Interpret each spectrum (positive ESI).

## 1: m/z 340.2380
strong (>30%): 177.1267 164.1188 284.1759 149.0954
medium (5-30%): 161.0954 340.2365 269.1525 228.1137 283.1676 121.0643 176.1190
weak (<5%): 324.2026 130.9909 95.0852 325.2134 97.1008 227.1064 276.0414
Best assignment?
[M]+ of 2,2`-Methylenebis(6-tert-butyl-p-cresol) (C23H32O2); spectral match. c1(C(C)(C)C)cc(C)cc(Cc2cc(C)cc(C(C)(C)C)c2O)c1O. Belongs to Benzenoids > Benzene and substituted derivatives. Elutes at 23.0 min.
Fragment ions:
  121.0643 C8H9O+
  149.0954 C10H13O+
  161.0954 C11H13O+
  164.1188 C11H16O+•
  177.1267 C12H17O+ (piece *Cc1cc(C)cc(C(C)(C)C)c1O)
  227.1064 C15H15O2+
  228.1137 C15H16O2+•
  269.1525 C18H21O2+ loss of C5H11
  283.1676 C19H23O2+ (piece *c1cc(C)cc(Cc2cc(C)cc(C(C)(C)C)c2O)c1O)
  284.1759 C19H24O2+•
  325.2134 C22H29O2+ loss of CH3
  340.2365 precursor

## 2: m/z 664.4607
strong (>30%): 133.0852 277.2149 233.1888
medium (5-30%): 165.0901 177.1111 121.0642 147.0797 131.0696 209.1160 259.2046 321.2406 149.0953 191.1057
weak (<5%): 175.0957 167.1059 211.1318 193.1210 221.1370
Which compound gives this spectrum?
C34H66NO11+; most likely C34H62O11 as [M+NH4]+. No structure assigned. Class: Benzene and substituted derivatives. Confidence 0.97. Elutes at 13.3 min.
Candidates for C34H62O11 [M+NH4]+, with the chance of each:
  Oxtoxynol-10, CC(C)(C)CC(C)(C)c1ccc(OCCOCCOCCOCCOCCOCCOCCOCCOCCOCCO)cc1: 47%
  CCCCCCCCc1ccc(OCCOCCOCCOCCOCCOCCOCCOCCOCCOCCO)cc1: 9%
  CCCCCC(C)(C)c1ccc(OCCOCCOCCOCCOCCOCCOCCOCCOCCOCCO)cc1: 3%
  not listed: 41%
Fragment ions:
  121.0642 C8H9O+
  131.0696 C6H11O3+
  133.0852 C6H13O3+
  147.0797 C10H11O+
  149.0953 C10H13O+
  165.0901 C10H13O2+
  167.1059 C10H15O2+
  175.0957 C8H15O4+
  177.1111 C8H17O4+
  191.1057 C12H15O2+
  209.1160 C12H17O3+
  211.1318 C12H19O3+
  233.1888 C16H25O+
  259.2046 C18H27O+
  277.2149 C18H29O2+
  321.2406 C20H33O3+

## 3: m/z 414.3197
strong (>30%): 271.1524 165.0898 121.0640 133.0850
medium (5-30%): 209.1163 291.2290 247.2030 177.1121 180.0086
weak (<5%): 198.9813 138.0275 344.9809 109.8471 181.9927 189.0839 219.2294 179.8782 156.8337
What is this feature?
C23H44NO5+; most likely C23H40O5 as [M+NH4]+. No structure assigned. Confidence 0.98. Elutes at 16.3 min.
Candidates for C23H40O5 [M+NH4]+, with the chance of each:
  CCCCCCC(C)(C)c1ccc(OCCOCCOCCOCCO)cc1: 19%
  not listed: 81%
Fragment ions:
  121.0640 C8H9O+
  165.0898 C10H13O2+
  209.1163 C12H17O3+
  271.1524 C14H23O5+

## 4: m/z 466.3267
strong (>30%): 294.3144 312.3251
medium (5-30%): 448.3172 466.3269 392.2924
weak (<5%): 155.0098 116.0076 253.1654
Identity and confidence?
C23H49NO6P+; most likely C23H48NO6P as [M+H]+. No structure assigned. Class: Glycerophospholipids. Confidence 0.98. Elutes at 23.4 min.
Fragment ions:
  294.3144 C20H40N+
  312.3251 C20H42NO+
  448.3172 C23H47NO5P+ loss of H2O
  466.3269 precursor

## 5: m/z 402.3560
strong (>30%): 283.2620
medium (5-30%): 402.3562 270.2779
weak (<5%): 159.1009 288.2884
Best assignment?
Composition C23H48NO4+; not identified further. Confidence 0.93. Elutes at 23.8 min.
Candidates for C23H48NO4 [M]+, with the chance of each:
  2-hexadecanoyloxyethyl-bis(2-hydroxyethyl)-methylazanium, CCCCCCCCCCCCCCCC(=O)OCC[N+](C)(CCO)CCO: 14%
  not listed: 86%
Fragment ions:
  270.2779 C17H36NO+
  283.2620 C18H35O2+
  402.3562 precursor

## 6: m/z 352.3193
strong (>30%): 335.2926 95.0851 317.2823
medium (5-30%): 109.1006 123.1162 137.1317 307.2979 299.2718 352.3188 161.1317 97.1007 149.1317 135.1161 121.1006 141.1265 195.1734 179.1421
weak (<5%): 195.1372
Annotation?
Composition C22H42NO2+; not identified further. Confidence 0.99. Elutes at 20.2 min.
Fragment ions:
  95.0851 C7H11+
  97.1007 C7H13+
  109.1006 C8H13+
  121.1006 C9H13+
  123.1162 C9H15+
  135.1161 C10H15+
  137.1317 C10H17+
  141.1265 C9H17O+
  149.1317 C11H17+
  161.1317 C12H17+
  179.1421 C12H19O+
  195.1372 C12H19O2+
  195.1734 C13H23O+
  299.2718 C22H35+ loss of 2 H2O + NH3
  307.2979 C21H39O+ loss of CH3NO
  317.2823 C22H37O+ loss of H2O + NH3
  335.2926 C22H39O2+ loss of NH3
  352.3188 precursor

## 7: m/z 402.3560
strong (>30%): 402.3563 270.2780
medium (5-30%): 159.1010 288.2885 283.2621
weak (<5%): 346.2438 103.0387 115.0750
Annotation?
Best ion formula, uncertain: C23H48NO4+. Confidence 0.72. Elutes at 22.7 min.
Fragment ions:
  159.1010 C8H15O3+
  270.2780 C17H36NO+
  283.2621 C18H35O2+
  288.2885 C17H38NO2+
  402.3563 precursor

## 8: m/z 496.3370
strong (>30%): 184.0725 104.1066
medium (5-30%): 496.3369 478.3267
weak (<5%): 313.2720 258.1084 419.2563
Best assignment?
LPC 16:0, C24H50NO7P, [M+H]+; lysophosphatidylcholine by its class-specific fragments. Elutes at 18.0 min.
Fragment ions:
  104.1066 C5H14NO+
  184.0725 C5H15NO4P+
  478.3267 C24H49NO6P+ loss of H2O
  496.3369 precursor

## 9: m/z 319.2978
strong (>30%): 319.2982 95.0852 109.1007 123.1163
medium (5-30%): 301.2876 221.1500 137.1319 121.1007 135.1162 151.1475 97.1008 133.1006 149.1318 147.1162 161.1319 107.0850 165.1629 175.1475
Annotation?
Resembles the [M+H-H2O]+ spectrum of FA 18:2 (m/z 263.2369); the precursor differs by +C4H8. That gives C22H39O+. Likely change: C4H8 more (longer chain). The scaffold is a hypothesis. Elutes at 18.2 min.
Fragment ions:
  95.0852 C7H11+
  97.1008 C7H13+
  107.0850 C8H11+
  109.1007 C8H13+
  121.1007 C9H13+
  123.1163 C9H15+
  133.1006 C10H13+
  135.1162 C10H15+
  137.1319 C10H17+
  147.1162 C11H15+
  149.1318 C11H17+
  151.1475 C11H19+
  161.1319 C12H17+
  165.1629 C12H21+
  175.1475 C13H19+
  301.2876 C22H37+ loss of H2O
  319.2982 precursor

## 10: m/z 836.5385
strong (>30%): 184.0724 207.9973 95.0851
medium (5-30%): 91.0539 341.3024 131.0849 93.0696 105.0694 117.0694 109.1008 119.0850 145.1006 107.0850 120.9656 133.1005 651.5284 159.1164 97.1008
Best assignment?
[M+H]+ of PS 40:6, C46H78NO10P. Confidence 0.97. Elutes at 22.3 min.
Fragment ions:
  91.0539 C7H7+
  93.0696 C7H9+
  95.0851 C7H11+
  97.1008 C7H13+
  105.0694 C8H9+
  107.0850 C8H11+
  109.1008 C8H13+
  117.0694 C9H9+
  119.0850 C9H11+
  131.0849 C10H11+
  133.1005 C10H13+
  145.1006 C11H13+
  159.1164 C12H15+
  184.0724 C5H15NO4P+
  341.3024 C21H41O3+

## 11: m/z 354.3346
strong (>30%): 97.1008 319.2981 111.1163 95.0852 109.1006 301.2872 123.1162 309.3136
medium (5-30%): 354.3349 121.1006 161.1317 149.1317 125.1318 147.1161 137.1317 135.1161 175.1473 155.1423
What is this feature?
C22H44NO2+; most likely C22H43NO2 as [M+H]+. No structure assigned. Confidence 0.71. Elutes at 21.0 min.
Fragment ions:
  95.0852 C7H11+
  97.1008 C7H13+
  109.1006 C8H13+
  111.1163 C8H15+
  121.1006 C9H13+
  123.1162 C9H15+
  125.1318 C9H17+
  135.1161 C10H15+
  137.1317 C10H17+
  147.1161 C11H15+
  149.1317 C11H17+
  155.1423 C10H19O+
  161.1317 C12H17+
  175.1473 C13H19+
  301.2872 C22H37+ loss of 2 H2O + NH3
  309.3136 C21H41O+ loss of CH3NO
  319.2981 C22H39O+ loss of H2O + NH3
  354.3349 precursor

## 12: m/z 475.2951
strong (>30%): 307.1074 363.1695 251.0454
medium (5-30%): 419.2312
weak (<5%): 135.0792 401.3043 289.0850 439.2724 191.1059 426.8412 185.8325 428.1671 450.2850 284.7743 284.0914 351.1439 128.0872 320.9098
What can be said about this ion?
C28H44O4P+; most likely C28H43O4P as [M+H]+. No structure assigned. Class: Organic phosphoric acids and derivatives. Confidence 0.99. Elutes at 17.3 min.
Candidates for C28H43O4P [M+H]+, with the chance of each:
  bis(2,4-ditert-butylphenyl) hydrogen phosphate, CC(C)(C)c1ccc(OP(=O)(O)Oc2ccc(C(C)(C)C)cc2C(C)(C)C)c(C(C)(C)C)c1: 36%
  not listed: 64%
Fragment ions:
  251.0454 C12H12O4P+
  307.1074 C16H20O4P+
  363.1695 C20H28O4P+
  419.2312 C24H36O4P+ loss of C4H8

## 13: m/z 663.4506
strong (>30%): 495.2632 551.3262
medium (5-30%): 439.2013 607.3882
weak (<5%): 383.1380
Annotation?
C42H63O4P, seen as [M+H]+. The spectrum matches Tris(2,4-di-tert-butylphenyl)phosphate, CC(C)(C)c1ccc(OP(=O)(Oc2ccc(C(C)(C)C)cc2C(C)(C)C)Oc2ccc(C(C)(C)C)cc2C(C)(C)C)c(C(C)(C)C)c1 (MSI level 2). Belongs to Organic phosphoric acids and derivatives. Elutes at 16.4 min.
Fragment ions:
  383.1380 C22H24O4P+
  439.2013 C26H32O4P+
  495.2632 C30H40O4P+
  551.3262 C34H48O4P+
  607.3882 C38H56O4P+ loss of C4H8

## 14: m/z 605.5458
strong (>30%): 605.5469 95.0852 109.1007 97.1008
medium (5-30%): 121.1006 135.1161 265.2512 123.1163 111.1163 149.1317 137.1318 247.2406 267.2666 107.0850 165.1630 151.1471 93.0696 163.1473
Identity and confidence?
C39H73O4+; most likely C39H74O5 as [M+H-H2O]+. No structure assigned. Class: Glycerolipids. Confidence 0.95. Elutes at 13.3 min.
Fragment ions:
  93.0696 C7H9+
  95.0852 C7H11+
  97.1008 C7H13+
  107.0850 C8H11+
  109.1007 C8H13+
  111.1163 C8H15+
  121.1006 C9H13+
  123.1163 C9H15+
  135.1161 C10H15+
  137.1318 C10H17+
  149.1317 C11H17+
  151.1471 C11H19+
  163.1473 C12H19+
  165.1630 C12H21+
  247.2406 C18H31+
  265.2512 C18H33O+
  267.2666 C18H35O+
  605.5469 precursor

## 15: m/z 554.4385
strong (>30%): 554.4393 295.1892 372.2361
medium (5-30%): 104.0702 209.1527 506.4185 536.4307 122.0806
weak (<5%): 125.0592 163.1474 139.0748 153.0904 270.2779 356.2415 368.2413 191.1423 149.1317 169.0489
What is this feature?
Composition C32H60NO6+; not identified further. Confidence 0.92. Elutes at 21.0 min.
Fragment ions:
  104.0702 C4H10NO2+
  122.0806 C4H12NO3+
  125.0592 C7H9O2+
  139.0748 C8H11O2+
  149.1317 C11H17+
  153.0904 C9H13O2+
  163.1474 C12H19+
  169.0489 C8H9O4+
  191.1423 C13H19O+
  209.1527 C13H21O2+
  270.2779 C17H36NO+
  295.1892 C17H27O4+
  356.2415 C19H34NO5+
  368.2413 C20H34NO5+
  372.2361 C19H34NO6+
  506.4185 C31H56NO4+ loss of CH4O2
  536.4307 C32H58NO5+ loss of H2O
  554.4393 precursor

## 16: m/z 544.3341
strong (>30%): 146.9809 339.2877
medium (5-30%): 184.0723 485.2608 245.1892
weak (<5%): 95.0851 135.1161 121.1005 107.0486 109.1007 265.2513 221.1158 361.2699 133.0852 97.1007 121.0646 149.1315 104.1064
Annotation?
C26H52NNaO7P+; most likely C26H52NO7P as [M+Na]+. No structure assigned. Class: Glycerophospholipids. Confidence 0.96. Elutes at 17.8 min.
Fragment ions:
  146.9809 C2H5NaO4P+
  245.1892 C17H25O+
  339.2877 C21H39O3+
  485.2608 C23H43NaO7P+ loss of C3H9N

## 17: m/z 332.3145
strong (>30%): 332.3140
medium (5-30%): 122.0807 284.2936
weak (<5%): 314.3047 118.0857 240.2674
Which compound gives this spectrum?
Best ion formula, uncertain: C19H42NO3+. Confidence 0.62. Elutes at 24.9 min.
Fragment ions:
  118.0857 C5H12NO2+
  122.0807 C4H12NO3+
  240.2674 C16H34N+ loss of C3H8O3
  284.2936 C18H38NO+ loss of CH4O2
  314.3047 C19H40NO2+ loss of H2O
  332.3140 precursor

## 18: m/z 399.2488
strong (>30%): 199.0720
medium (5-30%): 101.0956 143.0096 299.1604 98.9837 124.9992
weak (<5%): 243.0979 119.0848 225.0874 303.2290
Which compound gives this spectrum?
[M+H]+, C18H39O7P, CCCCOCCOP(=O)(OCCOCCCC)OCCOCCCC, Tri(butoxyethyl)phosphate [level 2]. Compound class: Organic acids and derivatives > Organic phosphoric acids and derivatives. Elutes at 14.0 min.
Fragment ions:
  98.9837 H4O4P+
  101.0956 C6H13O+ (piece *CCOCCCC)
  124.9992 C2H6O4P+
  143.0096 C2H8O5P+
  199.0720 C6H16O5P+
  225.0874 C8H18O5P+
  243.0979 C8H20O6P+
  299.1604 C12H28O6P+ (piece *OP(=O)(OCCOCCCC)OCCOCCCC)

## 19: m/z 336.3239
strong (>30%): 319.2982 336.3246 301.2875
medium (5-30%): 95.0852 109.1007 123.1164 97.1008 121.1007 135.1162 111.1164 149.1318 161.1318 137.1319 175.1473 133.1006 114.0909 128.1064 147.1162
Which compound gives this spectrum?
Composition C22H42NO+; not identified further. Confidence 0.99. Elutes at 17.5 min.
Fragment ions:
  95.0852 C7H11+
  97.1008 C7H13+
  109.1007 C8H13+
  111.1164 C8H15+
  114.0909 C6H12NO+
  121.1007 C9H13+
  123.1164 C9H15+
  128.1064 C7H14NO+
  133.1006 C10H13+
  135.1162 C10H15+
  137.1319 C10H17+
  147.1162 C11H15+
  149.1318 C11H17+
  161.1318 C12H17+
  175.1473 C13H19+
  301.2875 C22H37+ loss of H2O + NH3
  319.2982 C22H39O+ loss of NH3
  336.3246 precursor

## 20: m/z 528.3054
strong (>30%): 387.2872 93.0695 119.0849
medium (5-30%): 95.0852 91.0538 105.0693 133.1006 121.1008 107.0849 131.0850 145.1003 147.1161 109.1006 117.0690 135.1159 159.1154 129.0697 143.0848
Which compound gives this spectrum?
Level 3: LPE 22:5 | C27H46NO7P | [M+H]+. Elutes at 17.2 min.
Fragment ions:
  91.0538 C7H7+
  93.0695 C7H9+
  95.0852 C7H11+
  105.0693 C8H9+
  107.0849 C8H11+
  109.1006 C8H13+
  117.0690 C9H9+
  119.0849 C9H11+
  121.1008 C9H13+
  129.0697 C10H9+
  131.0850 C10H11+
  133.1006 C10H13+
  135.1159 C10H15+
  143.0848 C11H11+
  145.1003 C11H13+
  147.1161 C11H15+
  159.1154 C12H15+
  387.2872 C25H39O3+

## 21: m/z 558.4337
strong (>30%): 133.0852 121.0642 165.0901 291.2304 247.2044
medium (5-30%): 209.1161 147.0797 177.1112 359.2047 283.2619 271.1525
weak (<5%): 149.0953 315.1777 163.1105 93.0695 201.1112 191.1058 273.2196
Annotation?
C31H60NO7+; most likely C31H56O7 as [M+NH4]+. No structure assigned. Confidence 0.94. Elutes at 20.2 min.
Fragment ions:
  121.0642 C8H9O+
  147.0797 C10H11O+
  149.0953 C10H13O+
  163.1105 C11H15O+
  165.0901 C10H13O2+
  209.1161 C12H17O3+
  247.2044 C17H27O+
  271.1525 C14H23O5+
  283.2619 C18H35O2+
  291.2304 C19H31O2+
  315.1777 C16H27O6+
  359.2047 C18H31O7+

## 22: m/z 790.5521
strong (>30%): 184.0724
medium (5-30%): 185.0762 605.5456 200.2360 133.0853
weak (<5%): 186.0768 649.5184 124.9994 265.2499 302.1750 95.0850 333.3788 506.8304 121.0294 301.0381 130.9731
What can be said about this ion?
C42H81NO10P+; most likely C42H80NO10P as [M+H]+. No structure assigned. Class: Glycerophospholipids. Confidence 0.91. Elutes at 17.5 min.
Fragment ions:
  184.0724 C5H15NO4P+
  200.2360 C13H30N+
  605.5456 C39H73O4+

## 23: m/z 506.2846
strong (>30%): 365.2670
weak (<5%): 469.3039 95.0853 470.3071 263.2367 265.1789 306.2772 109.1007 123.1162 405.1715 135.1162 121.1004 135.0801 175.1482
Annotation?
Composition C24H45NO8P+; not identified further. Class: Glycerophospholipids. Confidence 0.98. Elutes at 16.6 min.
Fragment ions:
  365.2670 C22H37O4+

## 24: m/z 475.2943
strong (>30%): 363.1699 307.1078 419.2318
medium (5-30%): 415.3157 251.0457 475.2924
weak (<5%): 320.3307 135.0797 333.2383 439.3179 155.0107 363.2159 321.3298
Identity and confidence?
C28H44O4P+; most likely C28H43O4P as [M+H]+. No structure assigned. Class: Organic phosphoric acids and derivatives. Confidence 0.98. Elutes at 23.6 min.
Candidates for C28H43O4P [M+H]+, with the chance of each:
  bis(2,4-ditert-butylphenyl) hydrogen phosphate, CC(C)(C)c1ccc(OP(=O)(O)Oc2ccc(C(C)(C)C)cc2C(C)(C)C)c(C(C)(C)C)c1: 35%
  not listed: 65%
Fragment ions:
  251.0457 C12H12O4P+
  307.1078 C16H20O4P+
  363.1699 C20H28O4P+
  419.2318 C24H36O4P+ loss of C4H8
  475.2924 precursor

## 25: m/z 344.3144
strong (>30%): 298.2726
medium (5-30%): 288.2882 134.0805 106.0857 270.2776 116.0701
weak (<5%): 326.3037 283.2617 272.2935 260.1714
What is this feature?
C20H42NO3+; most likely C20H41NO3 as [M+H]+. No structure assigned. Confidence 0.92. Elutes at 24.7 min.
Candidates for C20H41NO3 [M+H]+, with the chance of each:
  CCCCCCCCCCCCCCCCNC(C(=O)O)C(C)O: 17%
  not listed: 83%
Fragment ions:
  106.0857 C4H12NO2+
  116.0701 C5H10NO2+
  134.0805 C5H12NO3+
  270.2776 C17H36NO+ loss of C3H6O2
  283.2617 C18H35O2+ loss of C2H7NO
  288.2882 C17H38NO2+ loss of C3H4O
  298.2726 C18H36NO2+ loss of C2H6O
  326.3037 C20H40NO2+ loss of H2O

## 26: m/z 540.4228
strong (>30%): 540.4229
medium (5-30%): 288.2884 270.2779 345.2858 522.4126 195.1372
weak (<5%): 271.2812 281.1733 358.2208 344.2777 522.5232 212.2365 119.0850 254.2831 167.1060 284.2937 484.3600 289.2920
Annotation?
Best ion formula, uncertain: C31H58NO6+. Confidence 0.78. Elutes at 25.0 min.
Fragment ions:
  119.0850 C9H11+
  167.1060 C10H15O2+
  195.1372 C12H19O2+
  212.2365 C14H30N+
  254.2831 C17H36N+
  270.2779 C17H36NO+
  281.1733 C16H25O4+
  284.2937 C18H38NO+
  288.2884 C17H38NO2+
  344.2777 C19H38NO4+
  358.2208 C18H32NO6+
  484.3600 C27H50NO6+ loss of C4H8
  522.4126 C31H56NO5+ loss of H2O
  540.4229 precursor

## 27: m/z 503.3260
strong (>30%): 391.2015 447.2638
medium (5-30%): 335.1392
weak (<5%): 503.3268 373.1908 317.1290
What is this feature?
C30H48O4P+; most likely C30H47O4P as [M+H]+. No structure assigned. Confidence 0.97. Elutes at 24.5 min.
Fragment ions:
  335.1392 C18H24O4P+
  391.2015 C22H32O4P+
  447.2638 C26H40O4P+ loss of C4H8
  503.3268 precursor

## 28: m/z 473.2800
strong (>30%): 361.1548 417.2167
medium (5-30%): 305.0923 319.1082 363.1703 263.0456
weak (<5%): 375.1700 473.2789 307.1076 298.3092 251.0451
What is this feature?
C28H42O4P+; most likely C28H41O4P as [M+H]+. No structure assigned. Class: Organic phosphoric acids and derivatives. Confidence 0.92. Elutes at 23.7 min.
Candidates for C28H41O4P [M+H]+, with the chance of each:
  CC(C)(C)c1cc2c(c(C(C)(C)C)c1)OP(=O)(O)Oc1c-2cc(C(C)(C)C)cc1C(C)(C)C: 49%
  CCCc1cc2c(c(C(C)(C)C)c1)OP(=O)(O)Oc1c(cc(CCC)cc1C(C)(C)C)CC2: 3%
  not listed: 48%
Fragment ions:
  263.0456 C13H12O4P+
  305.0923 C16H18O4P+
  307.1076 C16H20O4P+
  319.1082 C17H20O4P+
  361.1548 C20H26O4P+
  363.1703 C20H28O4P+
  375.1700 C21H28O4P+ loss of C7H14
  417.2167 C24H34O4P+ loss of C4H8
  473.2789 precursor

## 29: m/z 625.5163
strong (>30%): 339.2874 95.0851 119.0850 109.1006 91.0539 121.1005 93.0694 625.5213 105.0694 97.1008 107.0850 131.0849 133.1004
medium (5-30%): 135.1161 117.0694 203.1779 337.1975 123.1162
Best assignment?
C41H69O4+; most likely C41H70O5 as [M+H-H2O]+. No structure assigned. Class: Glycerolipids. Confidence 0.98. Elutes at 24.4 min.
Fragment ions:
  91.0539 C7H7+
  93.0694 C7H9+
  95.0851 C7H11+
  97.1008 C7H13+
  105.0694 C8H9+
  107.0850 C8H11+
  109.1006 C8H13+
  117.0694 C9H9+
  119.0850 C9H11+
  121.1005 C9H13+
  123.1162 C9H15+
  131.0849 C10H11+
  133.1004 C10H13+
  135.1161 C10H15+
  203.1779 C15H23+
  339.2874 C21H39O3+
  625.5213 precursor

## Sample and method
Sample origin: Homo sapiens
Instrument: LTQ Orbitrap Velos
Preparation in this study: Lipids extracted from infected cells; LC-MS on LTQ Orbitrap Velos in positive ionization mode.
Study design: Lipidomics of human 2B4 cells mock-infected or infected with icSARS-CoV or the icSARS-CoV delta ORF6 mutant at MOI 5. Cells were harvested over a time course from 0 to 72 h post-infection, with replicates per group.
Material: cells
Strain: 2B4
Dose: MOI 5
Time: 36 h post-infection
Treatment: icSARS-CoV delta ORF6 mutant infection
Method: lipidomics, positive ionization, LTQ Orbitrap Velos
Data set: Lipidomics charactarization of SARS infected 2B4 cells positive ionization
Keywords: proteomics
